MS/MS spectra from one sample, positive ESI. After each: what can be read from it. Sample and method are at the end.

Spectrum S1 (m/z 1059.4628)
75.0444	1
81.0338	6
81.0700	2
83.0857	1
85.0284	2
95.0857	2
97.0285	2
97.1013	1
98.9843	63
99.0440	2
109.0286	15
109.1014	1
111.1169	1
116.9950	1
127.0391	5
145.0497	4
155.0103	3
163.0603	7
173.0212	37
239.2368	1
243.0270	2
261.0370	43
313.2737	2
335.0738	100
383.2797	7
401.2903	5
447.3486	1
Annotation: Unknown. Retention 4.7 min.

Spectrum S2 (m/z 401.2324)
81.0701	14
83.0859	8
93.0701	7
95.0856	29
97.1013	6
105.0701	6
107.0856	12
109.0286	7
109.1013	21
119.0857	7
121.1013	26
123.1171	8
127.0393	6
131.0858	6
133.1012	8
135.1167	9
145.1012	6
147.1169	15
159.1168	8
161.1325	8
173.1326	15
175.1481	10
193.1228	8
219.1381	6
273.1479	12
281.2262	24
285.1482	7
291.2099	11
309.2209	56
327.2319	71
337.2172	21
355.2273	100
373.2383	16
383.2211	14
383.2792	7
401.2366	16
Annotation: Ion formula C24H33O5+; adduct and structure open. (p = 1.00). Retention 4.7 min.
Fragment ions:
  401.2366 C24H33O5+ precursor
  383.2211 C24H31O4+ loss of H2O
  373.2383 C23H33O4+ loss of CO
  355.2273 C23H31O3+ loss of CH2O2
  337.2172 C23H29O2+ loss of CH2O2 + H2O
  327.2319 C22H31O2+ loss of C2H2O3
  309.2209 C22H29O+ loss of C2H4O4
  291.2099 C22H27+
  285.1482 C18H21O3+
  281.2262 C21H29+
  273.1479 C17H21O3+
  219.1381 C14H19O2+
  193.1228 C12H17O2+
  175.1481 C13H19+
  173.1326 C13H17+
  161.1325 C12H17+
  159.1168 C12H15+
  147.1169 C11H15+
  145.1012 C11H13+
  135.1167 C10H15+
  133.1012 C10H13+
  131.0858 C10H11+
  127.0393 C6H7O3+
  123.1171 C9H15+
  121.1013 C9H13+
  119.0857 C9H11+
  109.1013 C8H13+
  109.0286 C6H5O2+
  107.0856 C8H11+
  105.0701 C8H9+
  97.1013 C7H13+
  95.0856 C7H11+
  93.0701 C7H9+
  83.0859 C6H11+
  81.0701 C6H9+

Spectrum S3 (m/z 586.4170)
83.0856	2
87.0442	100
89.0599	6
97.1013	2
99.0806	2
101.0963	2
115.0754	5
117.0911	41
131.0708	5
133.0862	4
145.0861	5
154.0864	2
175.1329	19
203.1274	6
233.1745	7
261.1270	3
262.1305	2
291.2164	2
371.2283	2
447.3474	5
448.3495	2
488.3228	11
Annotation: C28H60NO11+; most likely C28H56O11 as [M+NH4]+. No structure assigned. (p = 0.92). Retention 4.8 min.
Fragment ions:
  488.3228 C25H46NO8+ loss of C3H14O3
  233.1745 C12H25O4+
  203.1274 C10H19O4+
  175.1329 C9H19O3+
  145.0861 C7H13O3+
  133.0862 C6H13O3+
  131.0708 C6H11O3+
  117.0911 C6H13O2+
  115.0754 C6H11O2+
  89.0599 C4H9O2+
  87.0442 C4H7O2+

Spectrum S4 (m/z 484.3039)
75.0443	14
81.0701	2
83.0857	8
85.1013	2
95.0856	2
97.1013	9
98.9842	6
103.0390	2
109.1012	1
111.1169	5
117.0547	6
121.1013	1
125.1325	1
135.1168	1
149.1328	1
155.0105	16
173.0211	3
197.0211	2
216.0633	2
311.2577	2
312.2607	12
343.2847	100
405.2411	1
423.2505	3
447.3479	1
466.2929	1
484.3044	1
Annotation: Ion formula C22H47NO8P+; adduct and structure open. Class: Glycerophospholipids. (p = 1.00). Retention 5.0 min.
Fragment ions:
  484.3044 C22H47NO8P+ precursor
  343.2847 C20H39O4+
  155.0105 C3H8O5P+
  117.0547 C5H9O3+
  111.1169 C8H15+
  98.9842 H4O4P+
  97.1013 C7H13+
  83.0857 C6H11+
  75.0443 C3H7O2+

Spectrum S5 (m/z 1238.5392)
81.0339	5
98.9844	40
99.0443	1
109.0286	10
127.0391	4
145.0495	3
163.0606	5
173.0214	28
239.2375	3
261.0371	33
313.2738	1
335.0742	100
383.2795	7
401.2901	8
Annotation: No confident match or formula. Retention 4.7 min.

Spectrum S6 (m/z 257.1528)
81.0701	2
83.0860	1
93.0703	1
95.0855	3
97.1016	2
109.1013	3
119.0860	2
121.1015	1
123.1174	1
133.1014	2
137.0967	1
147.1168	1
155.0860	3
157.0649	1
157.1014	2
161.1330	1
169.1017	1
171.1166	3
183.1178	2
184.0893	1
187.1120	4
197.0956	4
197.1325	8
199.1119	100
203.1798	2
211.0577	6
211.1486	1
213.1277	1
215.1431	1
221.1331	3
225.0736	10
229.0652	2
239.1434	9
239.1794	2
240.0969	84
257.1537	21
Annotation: Ion formula C17H21O2+; adduct and structure open. (p = 0.99). Retention 4.8 min.
Fragment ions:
  257.1537 C17H21O2+ precursor
  239.1434 C17H19O+ loss of H2O
  199.1119 C14H15O+ loss of C3H6O
  197.1325 C15H17+ loss of C2H4O2
  197.0956 C14H13O+ loss of C3H8O
  187.1120 C13H15O+ loss of C4H6O

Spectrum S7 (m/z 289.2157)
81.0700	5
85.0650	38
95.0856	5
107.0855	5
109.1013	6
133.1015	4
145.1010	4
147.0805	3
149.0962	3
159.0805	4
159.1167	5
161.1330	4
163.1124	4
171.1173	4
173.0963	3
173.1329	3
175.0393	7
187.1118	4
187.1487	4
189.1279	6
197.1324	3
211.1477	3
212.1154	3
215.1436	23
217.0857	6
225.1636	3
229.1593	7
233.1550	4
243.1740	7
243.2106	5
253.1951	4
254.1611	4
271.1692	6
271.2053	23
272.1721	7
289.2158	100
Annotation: Ion formula C19H29O2+; adduct and structure open. (p = 1.00). Retention 4.9 min.
Fragment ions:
  289.2158 C19H29O2+ precursor
  271.2053 C19H27O+ loss of H2O
  253.1951 C19H25+ loss of 2 H2O
  243.2106 C18H27+ loss of CH2O2
  243.1740 C17H23O+ loss of C2H6O
  233.1550 C15H21O2+ loss of C4H8
  229.1593 C16H21O+ loss of C3H8O
  225.1636 C17H21+ loss of C2H8O2
  215.1436 C15H19O+ loss of C4H10O
  211.1477 C16H19+ loss of C3H10O2
  189.1279 C13H17O+
  187.1487 C14H19+
  187.1118 C13H15O+
  173.1329 C13H17+
  173.0963 C12H13O+
  171.1173 C13H15+
  163.1124 C11H15O+
  161.1330 C12H17+
  159.1167 C12H15+
  159.0805 C11H11O+
  149.0962 C10H13O+
  147.0805 C10H11O+
  145.1010 C11H13+
  133.1015 C10H13+
  109.1013 C8H13+
  107.0855 C8H11+
  95.0856 C7H11+
  85.0650 C5H9O+
  81.0700 C6H9+

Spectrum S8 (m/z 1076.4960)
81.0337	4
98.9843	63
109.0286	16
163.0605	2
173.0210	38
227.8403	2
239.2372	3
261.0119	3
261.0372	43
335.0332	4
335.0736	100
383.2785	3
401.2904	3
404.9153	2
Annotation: No annotation. Retention 4.7 min.

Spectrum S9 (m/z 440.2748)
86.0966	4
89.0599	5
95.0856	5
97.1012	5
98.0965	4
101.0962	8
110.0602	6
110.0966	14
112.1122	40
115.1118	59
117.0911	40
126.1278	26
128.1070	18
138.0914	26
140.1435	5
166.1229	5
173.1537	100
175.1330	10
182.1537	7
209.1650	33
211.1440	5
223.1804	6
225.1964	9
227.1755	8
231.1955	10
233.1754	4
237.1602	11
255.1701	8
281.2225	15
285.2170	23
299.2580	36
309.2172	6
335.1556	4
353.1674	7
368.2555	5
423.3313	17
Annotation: Fragments are those of a lysophosphatidylethanolamine. Mass fits LPE 15:0, C20H42NO7P, as [M+H]+. Retention 5.0 min.
Fragment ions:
  368.2555 C17H39NO5P+ loss of C3H4O2
  299.2580 C18H35O3+
  233.1754 C12H25O4+
  231.1955 C13H27O3+
  182.1537 C11H20NO+
  175.1330 C9H19O3+
  173.1537 C10H21O2+
  166.1229 C10H16NO+
  140.1435 C9H18N+
  138.0914 C8H12NO+
  128.1070 C7H14NO+
  126.1278 C8H16N+
  117.0911 C6H13O2+
  115.1118 C7H15O+
  112.1122 C7H14N+
  110.0966 C7H12N+
  110.0602 C6H8NO+
  101.0962 C6H13O+
  98.0965 C6H12N+
  97.1012 C7H13+
  95.0856 C7H11+
  89.0599 C4H9O2+

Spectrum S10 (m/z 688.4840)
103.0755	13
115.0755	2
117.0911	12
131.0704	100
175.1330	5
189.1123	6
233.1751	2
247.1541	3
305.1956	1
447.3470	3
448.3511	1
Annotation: C33H70NO13+; most likely C33H66O13 as [M+NH4]+. No structure assigned. (p = 0.98). Retention 4.8 min.
Chance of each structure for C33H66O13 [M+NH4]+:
  CC(O)COC(C)COC(C)COC(C)COC(C)COC(C)COC(C)COC(C)COC(C)COC(C)COC(C)C(=O)O (in silico) (0.12)
  CC(O)COC(C)COC(C)COC(C)COC(C)COC(C)COC(C)COC(C)COC(C)COC(C)COCCC(=O)O (0.06)
  none of these (0.82)
Fragment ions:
  189.1123 C9H17O4+
  175.1330 C9H19O3+
  131.0704 C6H11O3+
  117.0911 C6H13O2+
  103.0755 C5H11O2+

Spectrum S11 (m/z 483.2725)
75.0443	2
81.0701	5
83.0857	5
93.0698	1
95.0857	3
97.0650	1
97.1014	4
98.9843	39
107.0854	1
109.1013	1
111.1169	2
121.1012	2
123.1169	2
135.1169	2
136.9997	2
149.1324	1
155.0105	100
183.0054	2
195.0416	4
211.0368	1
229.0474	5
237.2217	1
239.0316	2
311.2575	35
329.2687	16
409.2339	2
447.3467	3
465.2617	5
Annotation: C22H44O9P+; most likely C22H43O9P as [M+H]+. No structure assigned. Class: Glycerophospholipids. (p = 0.93). Retention 4.9 min.
Fragment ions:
  465.2617 C22H42O8P+ loss of H2O
  329.2687 C19H37O4+
  311.2575 C19H35O3+
  229.0474 C6H14O7P+
  155.0105 C3H8O5P+
  98.9843 H4O4P+
  83.0857 C6H11+
  81.0701 C6H9+

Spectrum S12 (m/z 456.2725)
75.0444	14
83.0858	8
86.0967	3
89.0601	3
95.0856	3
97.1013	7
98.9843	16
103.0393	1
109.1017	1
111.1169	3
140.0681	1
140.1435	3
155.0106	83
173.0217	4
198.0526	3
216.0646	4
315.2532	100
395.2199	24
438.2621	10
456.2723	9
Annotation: C20H43NO8P+; most likely C20H42NO8P as [M+H]+. No structure assigned. Class: Glycerophospholipids. (p = 0.99). Retention 4.7 min.
Fragment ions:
  456.2723 C20H43NO8P+ precursor
  438.2621 C20H41NO7P+ loss of H2O
  395.2199 C18H36O7P+ loss of C2H7NO
  315.2532 C18H35O4+
  173.0217 C3H10O6P+
  155.0106 C3H8O5P+
  98.9843 H4O4P+
  97.1013 C7H13+
  83.0858 C6H11+
  75.0444 C3H7O2+

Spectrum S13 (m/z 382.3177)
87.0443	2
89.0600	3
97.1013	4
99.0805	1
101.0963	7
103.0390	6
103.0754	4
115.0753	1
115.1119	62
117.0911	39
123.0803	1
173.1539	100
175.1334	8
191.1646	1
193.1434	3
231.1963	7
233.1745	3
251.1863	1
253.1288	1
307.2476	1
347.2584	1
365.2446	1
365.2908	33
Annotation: C19H44NO6+; most likely C19H40O6 as [M+NH4]+. No structure assigned. Class: Organooxygen compounds. (p = 0.98). Retention 4.8 min.
Chance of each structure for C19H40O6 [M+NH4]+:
  5,8,11,14-tetramethyl-4,7,10,13,16-pentaoxaicosan-2-ol, CCCCOCC(C)OCC(C)OCC(C)OCC(C)OCC(C)O (0.47)
  CCCCOC(C)COC(C)COC(C)COC(C)COC(C)CO (0.11)
  CC(C)COC(C)COC(C)COC(C)COC(C)COC(C)CO (0.09)
  none of these (0.33)
Fragment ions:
  365.2908 C19H41O6+ loss of NH3
  175.1334 C9H19O3+
  173.1539 C10H21O2+
  117.0911 C6H13O2+
  115.1119 C7H15O+
  103.0754 C5H11O2+
  103.0390 C4H7O3+
  101.0963 C6H13O+
  97.1013 C7H13+

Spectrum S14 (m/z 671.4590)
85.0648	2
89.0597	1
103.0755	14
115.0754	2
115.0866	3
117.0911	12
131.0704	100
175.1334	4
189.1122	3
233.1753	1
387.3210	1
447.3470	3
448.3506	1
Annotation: Ion formula C33H67O13+; adduct and structure open. Another ion of the same compound would help confirm this. (p = 0.96). Retention 4.8 min.
Fragment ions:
  131.0704 C6H11O3+
  117.0911 C6H13O2+
  103.0755 C5H11O2+

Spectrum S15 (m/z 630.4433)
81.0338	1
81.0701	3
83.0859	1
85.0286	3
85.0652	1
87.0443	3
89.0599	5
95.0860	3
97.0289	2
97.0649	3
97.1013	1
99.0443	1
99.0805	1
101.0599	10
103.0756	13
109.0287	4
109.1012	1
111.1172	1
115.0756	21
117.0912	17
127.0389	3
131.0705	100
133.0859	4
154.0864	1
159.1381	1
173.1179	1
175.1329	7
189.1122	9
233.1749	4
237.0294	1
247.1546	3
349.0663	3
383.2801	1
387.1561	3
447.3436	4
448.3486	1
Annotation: C30H64NO12+; most likely C30H60O12 as [M+NH4]+. No structure assigned. (p = 0.93). Retention 4.6 min.
Chance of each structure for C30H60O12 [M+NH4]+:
  CC(O)COC(C)COC(C)COC(C)COC(C)COC(C)COC(C)COC(C)COC(C)COC(C)C(=O)O (in silico) (0.09)
  CC(O)COC(C)COC(C)COC(C)COC(C)COC(C)COC(C)COC(C)COC(C)COCCC(=O)O (0.06)
  none of these (0.85)
Fragment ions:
  189.1122 C9H17O4+
  175.1329 C9H19O3+
  131.0705 C6H11O3+
  117.0912 C6H13O2+
  115.0756 C6H11O2+
  109.0287 C6H5O2+
  103.0756 C5H11O2+
  101.0599 C5H9O2+
  89.0599 C4H9O2+

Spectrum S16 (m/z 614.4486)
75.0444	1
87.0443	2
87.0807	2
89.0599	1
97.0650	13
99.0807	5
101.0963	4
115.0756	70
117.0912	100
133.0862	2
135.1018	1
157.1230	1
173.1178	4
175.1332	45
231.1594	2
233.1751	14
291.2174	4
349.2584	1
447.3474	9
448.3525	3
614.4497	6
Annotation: C30H64NO11+; most likely C30H60O11 as [M+NH4]+. No structure assigned. Class: Organooxygen compounds. (p = 0.96). Retention 4.6 min.
Chance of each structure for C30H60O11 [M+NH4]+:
  CC(O)COC(C)COC(C)COC(C)COC(C)COC(C)COC(C)COC(C)COC(C)COCC1CO1 (in silico) (0.14)
  CC(CO)OCC(C)OCC(C)OCC(C)OCC(C)OCC(C)OCC(C)OCC(C)OCC(C)OCC1CO1 (in silico) (0.03)
  none of these (0.83)
Fragment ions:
  614.4497 C30H64NO11+ precursor
  291.2174 C15H31O5+
  233.1751 C12H25O4+
  175.1332 C9H19O3+
  117.0912 C6H13O2+
  115.0756 C6H11O2+
  99.0807 C6H11O+
  97.0650 C6H9O+

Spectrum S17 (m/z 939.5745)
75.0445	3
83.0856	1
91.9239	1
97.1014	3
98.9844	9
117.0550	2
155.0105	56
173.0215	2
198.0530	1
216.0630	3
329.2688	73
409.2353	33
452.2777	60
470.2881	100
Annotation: Ion formula C42H89N2O16P2+; adduct and structure open. Class: Glycerophospholipids. (p = 0.94). Retention 4.9 min.
Fragment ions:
  329.2688 C19H37O4+
  155.0105 C3H8O5P+
  98.9844 H4O4P+

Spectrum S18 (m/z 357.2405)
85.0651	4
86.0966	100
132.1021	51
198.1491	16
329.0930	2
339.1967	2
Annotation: C18H33N2O5+; most likely C18H32N2O5 as [M+H]+. No structure assigned. Class: Carboxylic acids and derivatives. (p = 0.99). Retention 4.7 min.
Fragment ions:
  198.1491 C11H20NO2+
  132.1021 C6H14NO2+
  86.0966 C5H12N+
  85.0651 C5H9O+

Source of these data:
Source: Amycolatopsis
MS platform: Q-Exactive
Study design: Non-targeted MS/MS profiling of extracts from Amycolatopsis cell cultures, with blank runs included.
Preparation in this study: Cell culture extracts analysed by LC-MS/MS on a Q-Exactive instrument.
Method: Q-Exactive LC-MS/MS
Material: cell culture extract
Project: Amycolatopsis Extracts
Tags: Amycolatopsis, LC-MS/MS, extracts
